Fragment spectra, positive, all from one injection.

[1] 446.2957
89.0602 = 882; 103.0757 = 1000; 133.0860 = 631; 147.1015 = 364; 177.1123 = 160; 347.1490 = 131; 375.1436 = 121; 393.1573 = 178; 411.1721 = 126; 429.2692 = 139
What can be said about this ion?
C19H44NO10+; most likely C19H40O10 as [M+NH4]+. No structure assigned. Likely class: Organooxygen compounds. Estimated probability 0.98. Eluted at 268 s.
Structure candidates for C19H40O10 [M+NH4]+, most likely first: nonaethylene glycol monomethyl ether, COCCOCCOCCOCCOCCOCCOCCOCCOCCO, p=0.25 | not listed, p=0.75
Peak assignments: 429.2692: C19H41O10+ | 177.1123: C8H17O4+ | 147.1015: C7H15O3+ | 133.0860: C6H13O3+ | 103.0757: C5H11O2+ | 89.0602: C4H9O2+

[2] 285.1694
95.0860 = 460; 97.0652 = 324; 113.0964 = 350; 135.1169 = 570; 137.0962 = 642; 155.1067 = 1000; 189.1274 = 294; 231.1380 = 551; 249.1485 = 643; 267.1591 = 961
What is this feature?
C15H25O5+; most likely C15H24O5 as [M+H]+. No structure assigned. Estimated probability 0.87. Eluted at 307 s.
Peak assignments: 267.1591: C15H23O4+ | 249.1485: C15H21O3+ | 231.1380: C15H19O2+ | 189.1274: C13H17O+ | 155.1067: C9H15O2+ | 137.0962: C9H13O+ | 135.1169: C10H15+ | 113.0964: C7H13O+ | 97.0652: C6H9O+ | 95.0860: C7H11+

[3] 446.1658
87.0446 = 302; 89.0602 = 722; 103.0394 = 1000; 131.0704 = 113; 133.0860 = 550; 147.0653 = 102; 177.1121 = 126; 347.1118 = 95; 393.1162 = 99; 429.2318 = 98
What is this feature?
C19H28NO11+; most likely C19H24O11 as [M+NH4]+. No structure assigned. Estimated probability 0.90. Eluted at 222 s.
Peak assignments: 177.1121: C8H17O4+ | 147.0653: C6H11O4+ | 133.0860: C6H13O3+ | 131.0704: C6H11O3+ | 103.0394: C4H7O3+ | 89.0602: C4H9O2+ | 87.0446: C4H7O2+

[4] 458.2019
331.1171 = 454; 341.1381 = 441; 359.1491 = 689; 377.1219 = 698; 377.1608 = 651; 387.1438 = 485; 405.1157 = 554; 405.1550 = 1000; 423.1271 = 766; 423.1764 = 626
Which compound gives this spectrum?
C21H32NO10+; most likely C21H28O10 as [M+NH4]+. No structure assigned. Estimated probability 0.94. Eluted at 256 s.
Peak assignments: 405.1550: C21H25O8+ | 387.1438: C21H23O7+ | 377.1608: C20H25O7+ | 359.1491: C20H23O6+ | 341.1381: C20H21O5+ | 331.1171: C18H19O6+

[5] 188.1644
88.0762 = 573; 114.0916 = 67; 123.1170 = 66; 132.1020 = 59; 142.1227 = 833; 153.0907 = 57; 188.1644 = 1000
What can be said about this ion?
C10H22NO2+; most likely C10H21NO2 as [M+H]+. No structure assigned. Estimated probability 0.77. Eluted at 200 s.
Peak assignments: 188.1644: precursor | 142.1227: C8H16NO+ | 132.1020: C6H14NO2+ | 123.1170: C9H15+ | 114.0916: C6H12NO+ | 88.0762: C4H10NO+

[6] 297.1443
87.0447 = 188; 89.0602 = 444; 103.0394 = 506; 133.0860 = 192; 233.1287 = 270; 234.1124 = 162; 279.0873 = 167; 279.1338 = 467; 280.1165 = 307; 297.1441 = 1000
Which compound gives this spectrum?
Ion formula C14H21N2O5+; adduct and structure open. Estimated probability 0.99. Eluted at 163 s.
Peak assignments: 297.1441: precursor | 279.1338: C14H19N2O4+ | 234.1124: C13H16NO3+ | 233.1287: C13H17N2O2+ | 133.0860: C6H13O3+ | 103.0394: C4H7O3+ | 89.0602: C4H9O2+ | 87.0447: C4H7O2+

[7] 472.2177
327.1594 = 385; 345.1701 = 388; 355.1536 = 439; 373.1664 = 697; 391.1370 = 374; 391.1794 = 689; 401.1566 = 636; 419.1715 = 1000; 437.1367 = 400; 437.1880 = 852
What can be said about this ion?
C22H34NO10+; most likely C22H30O10 as [M+NH4]+. No structure assigned. Estimated probability 0.91. Eluted at 320 s.
Peak assignments: 419.1715: C22H27O8+ | 355.1536: C21H23O5+ | 345.1701: C20H25O5+ | 327.1594: C20H23O4+

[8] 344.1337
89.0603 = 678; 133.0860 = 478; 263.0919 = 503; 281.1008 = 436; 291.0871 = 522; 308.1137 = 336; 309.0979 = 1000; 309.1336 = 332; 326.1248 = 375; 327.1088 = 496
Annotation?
Ion formula C15H22NO8+; adduct and structure open. Estimated probability 1.00. Eluted at 139 s.
Peak assignments: 327.1088: C15H19O8+ | 326.1248: C15H20NO7+ | 309.0979: C15H17O7+ | 308.1137: C15H18NO6+ | 291.0871: C15H15O6+ | 263.0919: C14H15O5+ | 133.0860: C6H13O3+ | 89.0603: C4H9O2+

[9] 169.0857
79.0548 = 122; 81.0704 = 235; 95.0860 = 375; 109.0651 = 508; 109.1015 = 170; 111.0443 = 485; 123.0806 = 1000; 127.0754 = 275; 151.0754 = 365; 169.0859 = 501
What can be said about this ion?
Ion formula C9H13O3+; adduct and structure open. Estimated probability 1.00. Eluted at 217 s.
Structure candidates for C9H12O3 [M+H]+, most likely first: 3-methyl-2-(3-oxobutyl)-2H-furan-5-one, CC(=O)CCC1OC(=O)C=C1C, p=0.16 | Epoxyoxophorone, CC1(C)CC(=O)C2OC2(C)C1=O, p=0.04 | 2-(3-oxobutyl)cyclopentane-1,3-dione, CC(=O)CCC1C(=O)CCC1=O, p=0.03 | CC(=O)CCC1=C(C)COC1=O (in silico), p=0.03 | not listed, p=0.74
Peak assignments: 169.0859: precursor | 151.0754: C9H11O2+ | 127.0754: C7H11O2+ | 123.0806: C8H11O+ | 111.0443: C6H7O2+ | 109.0651: C7H9O+ | 95.0860: C7H11+ | 81.0704: C6H9+ | 79.0548: C6H7+

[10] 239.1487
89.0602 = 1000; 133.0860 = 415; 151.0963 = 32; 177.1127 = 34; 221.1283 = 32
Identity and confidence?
Ion formula C10H23O6+; adduct and structure open. Estimated probability 1.00. Eluted at 120 s.
Peak assignments: 133.0860: C6H13O3+ | 89.0602: C4H9O2+

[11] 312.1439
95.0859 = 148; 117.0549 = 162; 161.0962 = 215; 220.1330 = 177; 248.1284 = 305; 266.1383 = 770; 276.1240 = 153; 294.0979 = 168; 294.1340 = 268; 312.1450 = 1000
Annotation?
C15H22NO6+; most likely C15H21NO6 as [M+H]+. No structure assigned. Estimated probability 0.99. Eluted at 202 s.
Structure candidates for C15H21NO6 [M+H]+, most likely first: Domoic acid, CC(=CC=CC(C)C(=O)O)C1CNC(C(=O)O)C1CC(=O)O, p=0.11 | not listed, p=0.89
Peak assignments: 312.1450: precursor | 294.1340: C15H20NO5+ | 276.1240: C15H18NO4+ | 266.1383: C14H20NO4+ | 248.1284: C14H18NO3+ | 220.1330: C13H18NO2+ | 161.0962: C11H13O+ | 117.0549: C5H9O3+ | 95.0859: C7H11+

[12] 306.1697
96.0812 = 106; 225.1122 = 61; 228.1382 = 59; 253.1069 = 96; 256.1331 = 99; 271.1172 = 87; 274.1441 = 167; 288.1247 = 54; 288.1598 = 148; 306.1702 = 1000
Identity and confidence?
C17H24NO4+; most likely C17H23NO4 as [M+H]+. No structure assigned. Estimated probability 0.86. Eluted at 223 s.
Peak assignments: 306.1702: precursor | 288.1598: C17H22NO3+ | 274.1441: C16H20NO3+ | 256.1331: C16H18NO2+ | 228.1382: C15H18NO+ | 225.1122: C12H17O4+ | 96.0812: C6H10N+

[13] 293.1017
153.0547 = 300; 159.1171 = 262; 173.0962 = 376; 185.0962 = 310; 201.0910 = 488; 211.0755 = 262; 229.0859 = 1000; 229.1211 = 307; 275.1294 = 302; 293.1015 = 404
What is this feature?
Ion formula C15H17O6+; adduct and structure open. Estimated probability 1.00. Eluted at 309 s.
Peak assignments: 293.1015: precursor | 229.0859: C14H13O3+ | 211.0755: C14H11O2+ | 201.0910: C13H13O2+ | 185.0962: C13H13O+ | 173.0962: C12H13O+ | 159.1171: C12H15+ | 153.0547: C8H9O3+

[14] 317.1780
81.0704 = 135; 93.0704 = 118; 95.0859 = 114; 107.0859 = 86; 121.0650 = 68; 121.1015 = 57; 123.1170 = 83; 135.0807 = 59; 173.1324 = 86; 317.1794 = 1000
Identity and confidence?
Ion C16H29O4S+; neutral C16H28O4S, RDBE 3; structure open. Eluted at 267 s.
Peak assignments: 317.1794: precursor | 173.1324: C13H17+ | 135.0807: C9H11O+ | 123.1170: C9H15+ | 121.1015: C9H13+ | 121.0650: C8H9O+ | 107.0859: C8H11+ | 95.0859: C7H11+ | 93.0704: C7H9+ | 81.0704: C6H9+

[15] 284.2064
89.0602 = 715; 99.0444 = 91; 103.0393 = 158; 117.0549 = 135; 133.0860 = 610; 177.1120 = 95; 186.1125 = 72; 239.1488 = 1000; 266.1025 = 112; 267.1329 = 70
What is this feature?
C12H30NO6+; most likely C12H26O6 as [M+NH4]+. No structure assigned. Likely class: Organooxygen compounds. Estimated probability 0.91. Eluted at 130 s.
Structure candidates for C12H26O6 [M+NH4]+, most likely first: 3,6,9,12,15-Pentaoxaheptadecan-1-ol, CCOCCOCCOCCOCCOCCO, p=0.41 | not listed, p=0.59
Peak assignments: 239.1488: C10H23O6+ | 186.1125: C9H16NO3+ | 133.0860: C6H13O3+ | 117.0549: C5H9O3+ | 103.0393: C4H7O3+ | 99.0444: C5H7O2+ | 89.0602: C4H9O2+

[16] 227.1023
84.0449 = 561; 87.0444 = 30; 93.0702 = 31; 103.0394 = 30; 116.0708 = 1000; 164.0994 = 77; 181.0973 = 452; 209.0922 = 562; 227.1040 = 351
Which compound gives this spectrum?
Tentative: PyroGlu-Pro (C10H14N2O4, [M+H]+), O=C1CCC(C(=O)N2CCCC2C(=O)O)N1, or a close isomer. (Organic acids and derivatives / Carboxylic acids and derivatives). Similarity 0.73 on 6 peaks. Eluted at 107 s.
Peak assignments: 227.1040: precursor | 209.0922: C10H13N2O3+ | 181.0973: C9H13N2O2+ | 116.0708: C5H10NO2+ | 84.0449: C4H6NO+

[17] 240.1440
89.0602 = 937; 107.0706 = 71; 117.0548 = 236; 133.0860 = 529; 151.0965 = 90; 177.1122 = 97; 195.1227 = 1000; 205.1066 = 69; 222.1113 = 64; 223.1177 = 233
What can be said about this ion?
Ion formula C9H22NO6+; adduct and structure open. Estimated probability 1.00. Eluted at 162 s.
Peak assignments: 223.1177: C9H19O6+ | 205.1066: C9H17O5+ | 195.1227: C8H19O5+ | 177.1122: C8H17O4+ | 151.0965: C6H15O4+ | 133.0860: C6H13O3+ | 117.0548: C5H9O3+ | 107.0706: C4H11O3+ | 89.0602: C4H9O2+

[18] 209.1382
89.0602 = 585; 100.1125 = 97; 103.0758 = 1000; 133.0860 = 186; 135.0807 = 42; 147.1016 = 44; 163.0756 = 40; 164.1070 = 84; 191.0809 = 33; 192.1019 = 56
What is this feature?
C9H21O5+; most likely C9H20O5 as [M+H]+. No structure assigned. Estimated probability 0.99. Eluted at 167 s.
Structure candidates for C9H20O5 [M+H]+, most likely first: COCCOCCOCCOCCO, p=0.44 | not listed, p=0.56
Peak assignments: 147.1016: C7H15O3+ | 133.0860: C6H13O3+ | 103.0758: C5H11O2+ | 89.0602: C4H9O2+

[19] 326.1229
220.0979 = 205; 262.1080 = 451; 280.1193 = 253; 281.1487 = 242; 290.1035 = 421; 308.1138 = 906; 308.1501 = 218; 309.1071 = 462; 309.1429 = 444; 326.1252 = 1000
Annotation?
Ion formula C15H20NO7+; adduct and structure open. Estimated probability 1.00. Eluted at 133 s.
Peak assignments: 326.1252: precursor | 308.1138: C15H18NO6+ | 290.1035: C15H16NO5+ | 280.1193: C14H18NO5+ | 262.1080: C14H16NO4+ | 220.0979: C12H14NO3+

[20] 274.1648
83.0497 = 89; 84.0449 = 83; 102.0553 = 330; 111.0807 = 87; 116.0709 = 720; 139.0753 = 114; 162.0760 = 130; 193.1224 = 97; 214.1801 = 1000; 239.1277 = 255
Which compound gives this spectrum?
Ion formula C13H24NO5+; adduct and structure open. Estimated probability 0.95. Eluted at 309 s.
Peak assignments: 239.1277: C13H19O4+ | 193.1224: C12H17O2+ | 162.0760: C6H12NO4+ | 139.0753: C8H11O2+ | 111.0807: C7H11O+ | 83.0497: C5H7O+

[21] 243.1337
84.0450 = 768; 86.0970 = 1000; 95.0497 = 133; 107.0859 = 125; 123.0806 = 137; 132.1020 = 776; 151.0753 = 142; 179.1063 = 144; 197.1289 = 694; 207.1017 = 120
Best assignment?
C11H19N2O4+; most likely C11H18N2O4 as [M+H]+. No structure assigned. Likely class: Carboxylic acids and derivatives. Estimated probability 0.89. Eluted at 224 s.
Structure candidates for C11H18N2O4 [M+H]+, most likely first: Pyroglutamylleucine, CC(C)CC(NC(=O)C1CCC(=O)N1)C(=O)O, p=0.13 | CC(C)CC1NC(=O)C(CCC(=O)O)NC1=O, p=0.03 | not listed, p=0.84
Peak assignments: 197.1289: C10H17N2O2+ | 151.0753: C9H11O2+ | 132.1020: C6H14NO2+ | 123.0806: C8H11O+ | 107.0859: C8H11+ | 95.0497: C6H7O+ | 86.0970: C5H12N+ | 84.0450: C4H6NO+

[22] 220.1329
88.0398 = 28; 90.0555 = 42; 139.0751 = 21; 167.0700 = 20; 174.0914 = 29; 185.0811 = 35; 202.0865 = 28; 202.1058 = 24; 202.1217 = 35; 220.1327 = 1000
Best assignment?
Ion formula C13H18NO2+; adduct and structure open. Estimated probability 0.98. Eluted at 93 s.
Structure candidates for C13H17NO2 [M+H]+, most likely first: alminoprofen, C=C(C)CNc1ccc(C(C)C(=O)O)cc1, p=0.08 | 4-(1,2,3,4-tetrahydroquinolin-5-yl)butanoic acid, O=C(O)CCCc1cccc2c1CCCN2, p=0.03 | not listed, p=0.89
Peak assignments: 220.1327: precursor | 174.0914: C11H12NO+ | 139.0751: C8H11O2+ | 90.0555: C3H8NO2+ | 88.0398: C3H6NO2+

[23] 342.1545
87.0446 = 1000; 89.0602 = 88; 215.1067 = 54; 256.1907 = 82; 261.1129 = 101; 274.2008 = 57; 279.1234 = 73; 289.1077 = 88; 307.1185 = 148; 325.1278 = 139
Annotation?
Ion formula C16H24NO7+; adduct and structure open. Estimated probability 1.00. Eluted at 242 s.
Peak assignments: 325.1278: C16H21O7+ | 307.1185: C16H19O6+ | 289.1077: C16H17O5+ | 279.1234: C15H19O5+ | 261.1129: C15H17O4+ | 215.1067: C14H15O2+ | 89.0602: C4H9O2+ | 87.0446: C4H7O2+

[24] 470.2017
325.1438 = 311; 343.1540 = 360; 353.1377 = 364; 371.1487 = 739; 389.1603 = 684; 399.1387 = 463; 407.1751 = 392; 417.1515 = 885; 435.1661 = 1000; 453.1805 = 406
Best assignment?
Ion formula C22H32NO10+; adduct and structure open. Estimated probability 1.00. Eluted at 293 s.
Peak assignments: 435.1661: C22H27O9+ | 389.1603: C21H25O7+ | 371.1487: C21H23O6+ | 353.1377: C21H21O5+ | 343.1540: C20H23O5+ | 325.1438: C20H21O4+

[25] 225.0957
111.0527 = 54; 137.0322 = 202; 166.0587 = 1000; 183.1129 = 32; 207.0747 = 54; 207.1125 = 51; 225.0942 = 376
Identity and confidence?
C7H14N4NaO3+; most likely C7H14N4O3 as [M+Na]+. No structure assigned. Estimated probability 0.95. Eluted at 55 s.
Peak assignments: 225.0942: precursor | 166.0587: C5H9N3NaO2+ | 137.0322: C4H6N2NaO2+ | 111.0527: C3H8N2NaO+

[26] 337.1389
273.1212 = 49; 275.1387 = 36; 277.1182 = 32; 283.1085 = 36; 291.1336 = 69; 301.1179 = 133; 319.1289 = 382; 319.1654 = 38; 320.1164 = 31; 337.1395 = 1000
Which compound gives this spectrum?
C16H21N2O6+; most likely C16H20N2O6 as [M+H]+. No structure assigned. Estimated probability 0.77. Eluted at 140 s.
Peak assignments: 337.1395: precursor | 319.1289: C16H19N2O5+ | 301.1179: C16H17N2O4+ | 291.1336: C15H19N2O4+ | 283.1085: C16H15N2O3+ | 277.1182: C14H17N2O4+ | 275.1387: C15H19N2O3+ | 273.1212: C12H19NO6+•

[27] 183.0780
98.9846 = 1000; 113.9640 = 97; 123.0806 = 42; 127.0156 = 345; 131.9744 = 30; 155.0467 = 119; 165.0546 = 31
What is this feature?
C6H15O4P, seen as [M+H]+; assigned to Triethyl phosphate, CCOP(=O)(OCC)OCC. Likely class: Organic phosphoric acids and derivatives. Estimated probability 0.97. Eluted at 321 s.
Structure candidates for C6H15O4P [M+H]+, most likely first: Triethyl phosphate, CCOP(=O)(OCC)OCC, p=0.97 | not listed, p=0.03
Peak assignments: 155.0467: C4H12O4P+ | 127.0156: C2H8O4P+ | 98.9846: H4O4P+

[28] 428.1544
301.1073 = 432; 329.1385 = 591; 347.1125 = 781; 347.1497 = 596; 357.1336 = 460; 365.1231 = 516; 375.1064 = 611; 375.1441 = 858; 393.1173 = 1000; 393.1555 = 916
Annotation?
Ion formula C19H26NO10+; adduct and structure open. Estimated probability 0.99. Eluted at 232 s.
Peak assignments: 393.1173: C19H21O9+ | 365.1231: C18H21O8+ | 347.1125: C18H19O7+ | 301.1073: C17H17O5+

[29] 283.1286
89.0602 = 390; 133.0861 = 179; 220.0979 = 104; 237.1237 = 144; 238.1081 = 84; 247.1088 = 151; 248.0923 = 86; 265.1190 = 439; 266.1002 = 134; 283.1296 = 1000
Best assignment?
Ion formula C13H19N2O5+; adduct and structure open. Estimated probability 0.99. Eluted at 96 s.
Peak assignments: 283.1296: precursor | 265.1190: C13H17N2O4+ | 248.0923: C13H14NO4+ | 247.1088: C13H15N2O3+ | 238.1081: C12H16NO4+ | 237.1237: C12H17N2O3+ | 220.0979: C12H14NO3+ | 133.0861: C6H13O3+ | 89.0602: C4H9O2+

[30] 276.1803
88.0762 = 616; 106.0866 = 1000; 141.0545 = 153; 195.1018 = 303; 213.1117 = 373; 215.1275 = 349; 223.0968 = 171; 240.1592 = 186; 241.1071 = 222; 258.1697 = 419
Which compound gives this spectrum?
C13H26NO5+; most likely C13H25NO5 as [M+H]+. No structure assigned. Estimated probability 0.94. Eluted at 251 s.
Peak assignments: 258.1697: C13H24NO4+ | 240.1592: C13H22NO3+ | 215.1275: C11H19O4+ | 213.1117: C11H17O4+ | 195.1018: C11H15O3+ | 141.0545: C7H9O3+ | 106.0866: C4H12NO2+ | 88.0762: C4H10NO+

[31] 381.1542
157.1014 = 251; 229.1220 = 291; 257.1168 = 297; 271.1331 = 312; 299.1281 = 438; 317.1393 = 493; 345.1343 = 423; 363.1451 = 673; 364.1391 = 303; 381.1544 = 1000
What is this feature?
Ion formula C19H25O8+; adduct and structure open. Estimated probability 1.00. Eluted at 267 s.
Peak assignments: 381.1544: precursor | 363.1451: C19H23O7+ | 345.1343: C19H21O6+ | 317.1393: C18H21O5+ | 299.1281: C18H19O4+ | 271.1331: C17H19O3+ | 257.1168: C16H17O3+ | 229.1220: C15H17O2+ | 157.1014: C12H13+

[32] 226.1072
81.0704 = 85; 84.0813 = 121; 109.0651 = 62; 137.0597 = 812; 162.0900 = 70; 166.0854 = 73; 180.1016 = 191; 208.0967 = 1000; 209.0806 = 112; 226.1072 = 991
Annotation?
C11H16NO4+; most likely C11H15NO4 as [M+H]+. No structure assigned. Estimated probability 0.89. Eluted at 189 s.
Peak assignments: 226.1072: precursor | 209.0806: C11H13O4+ | 208.0967: C11H14NO3+ | 180.1016: C10H14NO2+ | 137.0597: C8H9O2+ | 109.0651: C7H9O+ | 84.0813: C5H10N+ | 81.0704: C6H9+

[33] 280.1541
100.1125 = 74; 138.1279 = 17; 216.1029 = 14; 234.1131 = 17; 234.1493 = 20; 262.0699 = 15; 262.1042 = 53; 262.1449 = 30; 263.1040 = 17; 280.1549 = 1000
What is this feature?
Ion formula C15H22NO4+; adduct and structure open. Estimated probability 0.98. Eluted at 68 s.
Peak assignments: 280.1549: precursor | 262.1449: C15H20NO3+ | 234.1493: C14H20NO2+ | 234.1131: C13H16NO3+ | 216.1029: C13H14NO2+ | 138.1279: C9H16N+ | 100.1125: C6H14N+

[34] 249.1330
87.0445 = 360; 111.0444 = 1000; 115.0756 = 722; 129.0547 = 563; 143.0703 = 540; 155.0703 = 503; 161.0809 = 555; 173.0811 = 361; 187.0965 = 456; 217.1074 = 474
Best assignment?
C11H21O6+; most likely C11H20O6 as [M+H]+. No structure assigned. Estimated probability 0.95. Eluted at 288 s.
Structure candidates for C11H20O6 [M+H]+, most likely first: 6-O-[2-(2-hydroxyethoxy)ethyl] 1-O-methyl hexanedioate, COC(=O)CCCCC(=O)OCCOCCO (in silico), p=0.13 | O=C(O)CCCCCC(=O)OCCOCCO (in silico), p=0.04 | not listed, p=0.83
Peak assignments: 217.1074: C10H17O5+ | 187.0965: C9H15O4+ | 173.0811: C8H13O4+ | 161.0809: C7H13O4+ | 155.0703: C8H11O3+ | 143.0703: C7H11O3+ | 129.0547: C6H9O3+ | 115.0756: C6H11O2+ | 111.0444: C6H7O2+ | 87.0445: C4H7O2+

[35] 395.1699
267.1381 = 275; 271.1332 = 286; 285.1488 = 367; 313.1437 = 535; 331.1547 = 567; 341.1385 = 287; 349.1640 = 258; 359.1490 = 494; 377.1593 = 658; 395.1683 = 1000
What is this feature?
Ion formula C20H27O8+; adduct and structure open. Estimated probability 1.00. Eluted at 303 s.
Peak assignments: 395.1683: precursor | 377.1593: C20H25O7+ | 359.1490: C20H23O6+ | 349.1640: C19H25O6+ | 341.1385: C20H21O5+ | 331.1547: C19H23O5+ | 313.1437: C19H21O4+ | 285.1488: C18H21O3+ | 271.1332: C17H19O3+ | 267.1381: C18H19O2+

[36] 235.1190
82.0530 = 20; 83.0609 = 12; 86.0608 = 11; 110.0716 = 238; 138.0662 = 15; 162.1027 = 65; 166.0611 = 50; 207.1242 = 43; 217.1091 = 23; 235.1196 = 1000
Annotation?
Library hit: Cyclo(his-pro); C11H14N4O2; [M+H]+; O=C1NC(Cc2cnc[nH]2)C(=O)N2CCCC12. Eluted at 51 s.
Peak assignments: 235.1196: precursor | 217.1091: C11H13N4O+ | 207.1242: C10H15N4O+ | 166.0611: C7H8N3O2+ | 162.1027: C9H12N3+ | 138.0662: C6H8N3O+ | 110.0716: C5H8N3+

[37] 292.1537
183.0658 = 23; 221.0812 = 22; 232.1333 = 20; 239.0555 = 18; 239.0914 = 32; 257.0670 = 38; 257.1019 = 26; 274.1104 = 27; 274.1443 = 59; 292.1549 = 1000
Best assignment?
Ion formula C16H22NO4+; adduct and structure open. Estimated probability 0.97. Eluted at 90 s.
Peak assignments: 292.1549: precursor | 274.1443: C16H20NO3+ | 232.1333: C14H18NO2+ | 221.0812: C12H13O4+ | 183.0658: C9H11O4+

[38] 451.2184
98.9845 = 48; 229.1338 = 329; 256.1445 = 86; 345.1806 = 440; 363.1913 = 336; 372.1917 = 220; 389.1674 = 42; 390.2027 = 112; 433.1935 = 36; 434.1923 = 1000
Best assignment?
Best ion formula, uncertain: C21H31N4O7+. Estimated probability 0.55. Eluted at 304 s.
Peak assignments: 434.1923: C21H28N3O7+ | 390.2027: C20H28N3O5+ | 372.1917: C20H26N3O4+ | 363.1913: C19H27N2O5+ | 345.1806: C19H25N2O4+ | 256.1445: C15H18N3O+ | 229.1338: C14H17N2O+

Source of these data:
Source given for the study: environmental samples
Acquired on: Q Exactive
Sample: method: C18 reverse phase, Q Exactive; setting: reef; extract: solid phase extraction (PPL), methanol elution; material: seawater dissolved organic matter; depth (m): 10
Project: DOM samples from Aruba 2019
